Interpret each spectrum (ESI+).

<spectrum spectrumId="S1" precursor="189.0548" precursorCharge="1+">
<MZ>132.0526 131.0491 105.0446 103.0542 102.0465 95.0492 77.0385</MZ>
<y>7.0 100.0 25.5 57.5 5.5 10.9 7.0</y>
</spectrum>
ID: Composition C11H9O3+; not identified further. Confidence 0.99. It comes off at 317 s.
Peaks:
- 77.0385 C6H5+
- 103.0542 C8H7+ (loss of C3H2O3)
- 131.0491 C9H7O+ (loss of C2H2O2)

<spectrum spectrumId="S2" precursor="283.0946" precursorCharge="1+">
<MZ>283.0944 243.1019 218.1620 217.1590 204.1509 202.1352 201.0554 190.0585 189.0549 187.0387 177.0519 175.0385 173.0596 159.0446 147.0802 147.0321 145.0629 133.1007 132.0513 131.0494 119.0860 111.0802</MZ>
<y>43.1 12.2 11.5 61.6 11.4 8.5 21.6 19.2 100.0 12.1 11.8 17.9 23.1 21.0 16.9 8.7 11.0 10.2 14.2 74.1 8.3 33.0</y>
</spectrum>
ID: Ion C15H16NaO4+, likely [M+Na]+ of C15H16O4; structure open. Class: Coumarins and derivatives. Confidence 0.98. It comes off at 317 s.
Chance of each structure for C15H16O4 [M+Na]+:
- 9% Auraptenol, C=C(C)C(O)Cc1c(OC)ccc2ccc(=O)oc12
- 9% Meranzin, COc1ccc2ccc(=O)oc2c1CC1OC1(C)C
- 82% none of these
Peaks:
- 111.0802 C7H11O+
- 119.0860 C9H11+
- 131.0494 C9H7O+
- 133.1007 C10H13+
- 145.0629 C8H10NaO+
- 147.0802 C10H11O+
- 159.0446 C10H7O2+
- 173.0596 C11H9O2+
- 175.0385 C10H7O3+
- 177.0519 C8H10NaO3+
- 187.0387 C11H7O3+ (loss of C4H9NaO)
- 189.0549 C11H9O3+ (loss of C4H7NaO)
- 201.0554 C12H9O3+ (loss of C3H7NaO)
- 243.1019 C15H15O3+ (loss of HNaO)
- 283.0944 precursor

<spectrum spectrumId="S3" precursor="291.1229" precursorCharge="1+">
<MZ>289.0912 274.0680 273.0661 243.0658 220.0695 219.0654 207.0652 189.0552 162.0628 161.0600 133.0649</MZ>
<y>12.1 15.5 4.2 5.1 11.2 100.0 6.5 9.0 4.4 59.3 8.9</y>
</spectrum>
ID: Ion C16H19O5+, likely [M+H]+ of C16H18O5; structure open. Class: Coumarins and derivatives. Confidence 0.81. It comes off at 319 s.
Chance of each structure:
- 10% Isosibiricin, COc1cc(OC)c2ccc(=O)oc2c1CC(=O)C(C)C as [M+H]+
- 4% Sibiricin, COc1cc(OC)c2ccc(=O)oc2c1CC1OC1(C)C as [M+H]+
- 3% Isomexoticin, COc1cc(OC)c2ccc(=O)oc2c1CC(O)C(C)(C)O as [M+H-H2O]+
- 83% none of these
Peaks:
- 133.0649 C9H9O+
- 161.0600 C10H9O2+
- 189.0552 C11H9O3+
- 207.0652 C11H11O4+ (loss of C5H8O)
- 219.0654 C12H11O4+ (loss of C4H8O)
- 243.0658 C14H11O4+ (loss of C2H8O)

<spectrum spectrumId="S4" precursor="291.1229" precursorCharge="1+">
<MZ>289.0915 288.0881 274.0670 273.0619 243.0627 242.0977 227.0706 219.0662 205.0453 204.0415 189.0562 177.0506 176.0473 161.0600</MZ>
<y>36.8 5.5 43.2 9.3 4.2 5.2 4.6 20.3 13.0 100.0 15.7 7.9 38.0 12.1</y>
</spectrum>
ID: Ion C16H19O5+, likely [M+H]+ of C16H18O5; structure open. Class: Coumarins and derivatives. Confidence 0.98. It comes off at 321 s.
Chance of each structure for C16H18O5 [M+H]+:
- 9% COc1cc2ccc(=O)oc2c(CC=C(C)CO)c1OC (in silico)
- 8% C=C(C)C(O)Cc1c(OC)cc(OC)c2ccc(=O)oc12
- 3% 5,6-dimethoxy-8-(3-methyl-2-oxobutyl)chromen-2-one, COc1cc(CC(=O)C(C)C)c2oc(=O)ccc2c1OC
- 80% none of these
Peaks:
- 161.0600 C10H9O2+
- 176.0473 C10H8O3+•
- 204.0415 C11H8O4+•
- 227.0706 C14H11O3+ (loss of C2H8O2)

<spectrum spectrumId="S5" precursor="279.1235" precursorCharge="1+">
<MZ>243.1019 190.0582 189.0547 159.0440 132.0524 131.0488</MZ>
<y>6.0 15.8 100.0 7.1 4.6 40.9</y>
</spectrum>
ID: Meranzin, C15H18O5, [M+H]+, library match (level 2). SMILES COc1ccc2ccc(=O)oc2c1CC(O)C(C)(C)O. Belongs to Coumarins and derivatives. It comes off at 321 s.
Peaks:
- 131.0488 C9H7O+
- 159.0440 C10H7O2+
- 189.0547 C11H9O3+ (piece *Cc1c(OC)ccc2ccc(=O)oc12)
- 243.1019 C15H15O3+ (loss of 2 H2O)

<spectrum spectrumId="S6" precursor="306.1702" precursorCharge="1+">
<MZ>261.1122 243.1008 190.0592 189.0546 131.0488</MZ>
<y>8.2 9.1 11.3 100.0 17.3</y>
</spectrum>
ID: Composition C17H24NO4+; not identified further. Class: Coumarins and derivatives. Confidence 1.00. It comes off at 322 s.
Peaks:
- 131.0488 C9H7O+
- 189.0546 C11H9O3+
- 243.1008 C15H15O3+ (loss of C2H9NO)
- 261.1122 C15H17O4+ (loss of C2H7N)

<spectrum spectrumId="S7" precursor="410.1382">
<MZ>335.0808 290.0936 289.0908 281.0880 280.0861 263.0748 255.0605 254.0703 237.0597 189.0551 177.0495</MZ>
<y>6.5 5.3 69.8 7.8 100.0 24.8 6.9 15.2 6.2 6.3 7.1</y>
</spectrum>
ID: No annotation. It comes off at 322 s.

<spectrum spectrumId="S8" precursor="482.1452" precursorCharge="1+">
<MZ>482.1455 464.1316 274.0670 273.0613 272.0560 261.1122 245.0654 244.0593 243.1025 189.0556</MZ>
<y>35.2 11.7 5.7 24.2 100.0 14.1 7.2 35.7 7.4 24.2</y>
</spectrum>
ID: Ion C25H24NO9+, likely [M+H]+ of C25H23NO9; structure open. Confidence 0.93. It comes off at 322 s.
Peaks:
- 243.1025 C15H15O3+
- 261.1122 C15H17O4+
- 272.0560 C14H10NO5+
- 482.1455 precursor

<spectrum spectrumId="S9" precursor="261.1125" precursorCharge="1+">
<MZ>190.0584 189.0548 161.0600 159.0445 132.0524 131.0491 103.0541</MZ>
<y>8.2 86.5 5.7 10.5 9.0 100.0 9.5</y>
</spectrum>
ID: Composition C15H17O4+; not identified further. Class: Coumarins and derivatives. May be an in-source fragment. Confidence 1.00. It comes off at 326 s.
Peaks:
- 103.0541 C8H7+
- 131.0491 C9H7O+
- 159.0445 C10H7O2+
- 161.0600 C10H9O2+
- 189.0548 C11H9O3+ (loss of C4H8O)

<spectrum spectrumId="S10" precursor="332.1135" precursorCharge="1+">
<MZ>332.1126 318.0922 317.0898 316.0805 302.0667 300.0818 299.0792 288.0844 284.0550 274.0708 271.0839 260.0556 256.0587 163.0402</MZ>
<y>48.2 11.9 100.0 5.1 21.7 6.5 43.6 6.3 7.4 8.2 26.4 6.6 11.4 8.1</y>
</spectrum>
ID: Ion C17H18NO6+, likely [M+H]+ of C17H17NO6; structure open. Class: Quinolines and derivatives. Confidence 0.99. It comes off at 326 s.
Chance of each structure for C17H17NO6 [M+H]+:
- 5% 1,6-dihydroxy-2,3,5-trimethoxy-10-methylacridin-9-one, COc1cc2c(c(O)c1OC)c(=O)c1ccc(O)c(OC)c1n2C
- 4% Cuspanine, COc1cc2[nH]c3c(OC)c(OC)ccc3c(=O)c2c(O)c1OC
- 4% Atalafoline, COc1ccc2c(=O)c3c(O)c(OC)c(O)cc3n(C)c2c1OC
- 87% none of these
Peaks:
- 260.0556 C13H10NO5+ (loss of C4H8O)
- 271.0839 C15H13NO4+•
- 274.0708 C14H12NO5+ (loss of C3H6O)
- 284.0550 C15H10NO5+ (loss of C2H8O)
- 299.0792 C16H13NO5+•
- 302.0667 C15H12NO6+ (loss of C2H6)
- 316.0805 C16H14NO6+ (loss of CH4)
- 317.0898 C16H15NO6+•
- 332.1126 precursor

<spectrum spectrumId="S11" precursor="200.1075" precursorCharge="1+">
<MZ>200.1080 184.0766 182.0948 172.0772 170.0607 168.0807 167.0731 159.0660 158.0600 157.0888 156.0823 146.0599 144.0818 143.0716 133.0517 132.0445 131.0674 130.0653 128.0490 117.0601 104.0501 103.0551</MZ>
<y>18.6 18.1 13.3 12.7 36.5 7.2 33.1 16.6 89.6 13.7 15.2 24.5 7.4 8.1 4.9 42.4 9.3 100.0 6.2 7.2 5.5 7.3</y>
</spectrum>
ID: Composition C13H14NO+; not identified further. Confidence 0.99. It comes off at 330 s.
Chance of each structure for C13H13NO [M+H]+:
- 10% 3-(3'-Methyl-2'-butenylidene)-2-indolinone, CC(C)=CC=C1C(=O)Nc2ccccc21
- 8% 7,7-dimethyl-1H-pyrano[2,3-g]indole, CC1(C)C=Cc2c(ccc3cc[nH]c23)O1
- 8% 2-(3-methylbut-2-enylidene)-1H-indol-3-one, CC(C)=CC=C1Nc2ccccc2C1=O
- 74% none of these
Peaks:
- 103.0551 C8H7+ (loss of C5H7NO)
- 104.0501 C7H6N+ (loss of C6H8O)
- 128.0490 C9H6N+ (loss of C4H8O)
- 130.0653 C9H8N+ (loss of C4H6O)
- 132.0445 C8H6NO+ (loss of C5H8)
- 146.0599 C9H8NO+ (loss of C4H6)
- 157.0888 C11H11N+•
- 158.0600 C10H8NO+ (loss of C3H6)
- 167.0731 C12H9N+•
- 168.0807 C12H10N+ (loss of CH4O)
- 170.0607 C11H8NO+ (loss of C2H6)
- 184.0766 C12H10NO+ (loss of CH4)
- 200.1080 precursor

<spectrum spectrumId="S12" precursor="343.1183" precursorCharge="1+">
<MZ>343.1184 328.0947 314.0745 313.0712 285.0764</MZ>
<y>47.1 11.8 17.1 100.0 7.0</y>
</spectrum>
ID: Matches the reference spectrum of 6-Demethoxytangeretin. Formula C19H18O6, ion [M+H]+, structure COc1cc(OC)c(OC)c2oc(-c3ccc(OC)cc3)cc(=O)c12. (Phenylpropanoids and polyketides / Flavonoids). It comes off at 330 s.
Peaks:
- 285.0764 C16H13O5+ (loss of C3H6O)
- 313.0712 C17H13O6+ (loss of C2H6)
- 328.0947 C18H16O6+•
- 343.1184 precursor

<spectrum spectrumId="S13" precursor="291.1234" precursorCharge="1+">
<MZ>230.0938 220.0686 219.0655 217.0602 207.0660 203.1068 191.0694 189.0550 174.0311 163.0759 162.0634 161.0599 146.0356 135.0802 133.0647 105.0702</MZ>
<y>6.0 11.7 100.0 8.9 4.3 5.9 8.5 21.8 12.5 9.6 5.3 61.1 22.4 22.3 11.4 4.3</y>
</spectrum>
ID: Ion C16H19O5+, likely [M+H]+ of C16H18O5; structure open. Class: Coumarins and derivatives. Confidence 0.97. It comes off at 331 s.
Peaks:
- 105.0702 C8H9+
- 133.0647 C9H9O+
- 135.0802 C9H11O+
- 146.0356 C9H6O2+•
- 161.0599 C10H9O2+
- 163.0759 C10H11O2+
- 174.0311 C10H6O3+•
- 189.0550 C11H9O3+
- 191.0694 C11H11O3+
- 203.1068 C13H15O2+ (loss of C3H4O3)
- 207.0660 C11H11O4+ (loss of C5H8O)
- 219.0655 C12H11O4+ (loss of C4H8O)

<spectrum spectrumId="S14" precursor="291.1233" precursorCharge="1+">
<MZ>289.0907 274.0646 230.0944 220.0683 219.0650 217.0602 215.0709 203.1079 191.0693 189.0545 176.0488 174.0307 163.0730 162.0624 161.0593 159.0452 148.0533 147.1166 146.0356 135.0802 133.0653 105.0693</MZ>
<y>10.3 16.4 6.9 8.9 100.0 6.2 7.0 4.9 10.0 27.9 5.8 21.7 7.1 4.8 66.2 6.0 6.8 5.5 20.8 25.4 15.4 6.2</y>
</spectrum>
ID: Ion C16H19O5+, likely [M+H]+ of C16H18O5; structure open. Class: Coumarins and derivatives. Confidence 0.96. It comes off at 332 s.
Peaks:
- 105.0693 C8H9+
- 133.0653 C9H9O+
- 135.0802 C9H11O+
- 146.0356 C9H6O2+•
- 147.1166 C11H15+
- 161.0593 C10H9O2+
- 174.0307 C10H6O3+•
- 189.0545 C11H9O3+
- 191.0693 C11H11O3+
- 215.0709 C13H11O3+ (loss of C3H8O2)
- 219.0650 C12H11O4+ (loss of C4H8O)

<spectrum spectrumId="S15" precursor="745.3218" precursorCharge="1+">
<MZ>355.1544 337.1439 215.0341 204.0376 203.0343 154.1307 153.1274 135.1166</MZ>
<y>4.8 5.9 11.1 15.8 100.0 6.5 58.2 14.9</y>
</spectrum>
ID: Composition C42H49O12+; not identified further. Class: Coumarins and derivatives. Confidence 1.00. It comes off at 334 s.
Chance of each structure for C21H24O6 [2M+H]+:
- 30% 6',7'-Dihydroxybergamottin, CC(=CCOc1c2ccoc2cc2oc(=O)ccc12)CCC(O)C(C)(C)O
- 28% CC(=CCOc1c2occc2cc2ccc(=O)oc12)CCC(O)C(C)(C)O
- 42% none of these
Peaks:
- 135.1166 C10H15+
- 153.1274 C10H17O+
- 203.0343 C11H7O4+
- 215.0341 C12H7O4+
- 337.1439 C21H21O4+
- 355.1544 C21H23O5+

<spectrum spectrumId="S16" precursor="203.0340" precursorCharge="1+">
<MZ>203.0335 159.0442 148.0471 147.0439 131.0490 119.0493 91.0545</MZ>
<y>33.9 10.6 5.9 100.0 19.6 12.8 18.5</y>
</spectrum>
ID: Composition C11H7O4+; not identified further. Class: Coumarins and derivatives. Confidence 1.00. It comes off at 336 s.
Peaks:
- 119.0493 C8H7O+ (loss of C3O3)
- 131.0490 C9H7O+ (loss of C2O3)
- 147.0439 C9H7O2+ (loss of C2O2)
- 159.0442 C10H7O2+ (loss of CO2)
- 203.0335 precursor

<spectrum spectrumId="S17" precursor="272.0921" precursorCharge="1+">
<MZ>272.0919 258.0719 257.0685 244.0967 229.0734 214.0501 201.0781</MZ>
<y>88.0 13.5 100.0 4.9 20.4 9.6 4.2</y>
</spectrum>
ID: Ion C15H14NO4+, likely [M+H]+ of C15H13NO4; structure open. Confidence 0.98. It comes off at 337 s.
Chance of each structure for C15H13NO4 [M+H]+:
- 10% 6,8-dimethoxy-3-methyl-9H-carbazole-1,4-dione, COc1cc(OC)c2[nH]c3c(c2c1)C(=O)C(C)=CC3=O
- 7% 5,7-dimethoxy-3-methyl-9H-carbazole-1,4-dione, COc1cc(OC)c2c3c([nH]c2c1)C(=O)C=C(C)C3=O
- 4% 3,6-dimethoxy-2-methyl-9H-carbazole-1,4-dione, COC1=C(C)C(=O)c2[nH]c3ccc(OC)cc3c2C1=O
- 3% 8-hydroxy-3,7-dimethoxy-4-methylindeno[1,2-b]pyridin-5-one, COc1cc2c(cc1O)-c1ncc(OC)c(C)c1C2=O
- 76% none of these
Peaks:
- 214.0501 C12H8NO3+ (loss of C3H6O)
- 229.0734 C13H11NO3+•
- 244.0967 C14H14NO3+ (loss of CO)
- 257.0685 C14H11NO4+•
- 272.0919 precursor

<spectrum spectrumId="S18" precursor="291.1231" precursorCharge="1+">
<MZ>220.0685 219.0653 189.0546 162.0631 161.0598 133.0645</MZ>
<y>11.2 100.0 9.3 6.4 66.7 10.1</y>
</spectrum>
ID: Ion C16H19O5+, likely [M+H]+ of C16H18O5; structure open. Class: Coumarins and derivatives. Confidence 0.84. It comes off at 340 s.
Chance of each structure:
- 10% Isosibiricin, COc1cc(OC)c2ccc(=O)oc2c1CC(=O)C(C)C as [M+H]+
- 4% Sibiricin, COc1cc(OC)c2ccc(=O)oc2c1CC1OC1(C)C as [M+H]+
- 3% Isomexoticin, COc1cc(OC)c2ccc(=O)oc2c1CC(O)C(C)(C)O as [M+H-H2O]+
- 83% none of these
Peaks:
- 133.0645 C9H9O+
- 161.0598 C10H9O2+
- 189.0546 C11H9O3+
- 219.0653 C12H11O4+ (loss of C4H8O)

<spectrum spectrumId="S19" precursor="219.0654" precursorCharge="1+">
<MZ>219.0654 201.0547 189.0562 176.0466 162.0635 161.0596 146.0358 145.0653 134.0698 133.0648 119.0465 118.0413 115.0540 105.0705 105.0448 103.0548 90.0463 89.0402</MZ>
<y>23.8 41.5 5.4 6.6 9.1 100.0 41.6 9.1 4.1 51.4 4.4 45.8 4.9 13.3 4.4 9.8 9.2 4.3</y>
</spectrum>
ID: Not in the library, but it fragments like Anhydrobrazilic Acid (COc1ccc2c(=O)c(CC(=O)O)coc2c1) offset by -15.9949 = -O. (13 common, 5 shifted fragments) Formula C12H10O4, [M+H]+. The scaffold is a hypothesis. May be an in-source fragment of S18. It comes off at 341 s.
Peaks:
- 103.0548 C8H7+
- 105.0705 C8H9+
- 115.0540 C9H7+
- 118.0413 C8H6O+•
- 133.0648 C9H9O+ (loss of C3H2O3)
- 145.0653 C10H9O+ (loss of C2H2O3)
- 146.0358 C9H6O2+•
- 161.0596 C10H9O2+ (loss of C2H2O2)
- 219.0654 precursor

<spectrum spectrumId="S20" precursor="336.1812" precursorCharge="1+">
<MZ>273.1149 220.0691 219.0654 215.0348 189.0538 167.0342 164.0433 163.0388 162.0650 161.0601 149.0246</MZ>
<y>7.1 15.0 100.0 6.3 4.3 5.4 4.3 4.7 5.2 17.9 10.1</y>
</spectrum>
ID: Composition C18H26NO5+; not identified further. Confidence 0.99. It comes off at 341 s.
Chance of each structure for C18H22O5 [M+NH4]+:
- 13% C=C(C)C(Cc1c(OC)cc(OC)c2ccc(=O)oc12)OCC (in silico)
- 87% none of these
Peaks:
- 161.0601 C10H9O2+
- 163.0388 C9H7O3+
- 167.0342 C8H7O4+
- 189.0538 C11H9O3+
- 219.0654 C12H11O4+

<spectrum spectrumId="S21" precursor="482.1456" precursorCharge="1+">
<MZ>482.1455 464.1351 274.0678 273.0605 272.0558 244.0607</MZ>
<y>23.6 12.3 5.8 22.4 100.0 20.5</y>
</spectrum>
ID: Ion C25H24NO9+, likely [M+H]+ of C25H23NO9; structure open. Class: Benzodioxanes. Confidence 0.97. It comes off at 342 s.
Peaks:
- 244.0607 C13H10NO4+
- 272.0558 C14H10NO5+
- 464.1351 C25H22NO8+ (loss of H2O)
- 482.1455 precursor

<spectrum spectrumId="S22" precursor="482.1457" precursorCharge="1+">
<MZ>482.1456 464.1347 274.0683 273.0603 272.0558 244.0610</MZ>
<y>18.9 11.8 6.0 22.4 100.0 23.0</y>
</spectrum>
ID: Ion C25H24NO9+, likely [M+H]+ of C25H23NO9; structure open. Class: Benzodioxanes. Confidence 0.97. It comes off at 343 s.
Peaks:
- 244.0610 C13H10NO4+
- 272.0558 C14H10NO5+
- 464.1347 C25H22NO8+ (loss of H2O)
- 482.1456 precursor

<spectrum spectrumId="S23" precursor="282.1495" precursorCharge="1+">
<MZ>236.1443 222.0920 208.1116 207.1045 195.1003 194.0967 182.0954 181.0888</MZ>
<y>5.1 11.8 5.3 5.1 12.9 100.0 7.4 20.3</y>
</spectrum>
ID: Ion C18H20NO2+, likely [M+H]+ of C18H19NO2; structure open. Class: Indoles and derivatives. Confidence 0.99. It comes off at 344 s.
Peaks:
- 181.0888 C13H11N+•
- 182.0954 C13H12N+
- 194.0967 C14H12N+ (loss of C4H8O2)
- 208.1116 C15H14N+ (loss of C3H6O2)
- 222.0920 C15H12NO+ (loss of C3H8O)
- 236.1443 C17H18N+ (loss of CH2O2)

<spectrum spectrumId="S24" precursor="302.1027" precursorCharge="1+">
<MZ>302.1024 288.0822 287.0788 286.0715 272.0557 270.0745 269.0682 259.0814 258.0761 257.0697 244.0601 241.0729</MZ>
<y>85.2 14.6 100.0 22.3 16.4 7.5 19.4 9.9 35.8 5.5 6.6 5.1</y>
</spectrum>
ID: Ion C16H16NO5+, likely [M+H]+ of C16H15NO5; structure open. Confidence 0.99. It comes off at 348 s.
Chance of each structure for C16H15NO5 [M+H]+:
- 32% Citpressine I, COc1cc(O)c2c(=O)c3ccc(O)c(OC)c3n(C)c2c1
- 9% grandisine I, COc1cc(O)c2c(=O)c3ccc(OC)c(O)c3n(C)c2c1
- 59% none of these
Peaks:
- 244.0601 C13H10NO4+ (loss of C3H6O)
- 258.0761 C14H12NO4+ (loss of C2H4O)
- 269.0682 C15H11NO4+•
- 272.0557 C14H10NO5+ (loss of C2H6)
- 286.0715 C15H12NO5+ (loss of CH4)
- 287.0788 C15H13NO5+•
- 302.1024 precursor

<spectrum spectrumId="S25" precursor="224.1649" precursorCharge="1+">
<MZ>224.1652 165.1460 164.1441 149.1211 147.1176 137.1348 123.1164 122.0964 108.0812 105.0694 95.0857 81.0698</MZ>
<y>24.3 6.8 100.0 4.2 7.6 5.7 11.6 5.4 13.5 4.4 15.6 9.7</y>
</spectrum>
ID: Ion C13H22NO2+, likely [M+H]+ of C13H21NO2; structure open. Confidence 0.92. It comes off at 351 s.
Peaks:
- 81.0698 C6H9+
- 95.0857 C7H11+
- 105.0694 C8H9+
- 108.0812 C7H10N+
- 122.0964 C8H12N+
- 123.1164 C9H15+
- 147.1176 C11H15+ (loss of C2H7NO2)
- 164.1441 C11H18N+ (loss of C2H4O2)
- 224.1652 precursor

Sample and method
Source given for the study: food metagenome
Acquired on: maXis
Extract: ethanol
Method: dilution 1x
Title: GFOP - Food - Plate16 fruit/veg
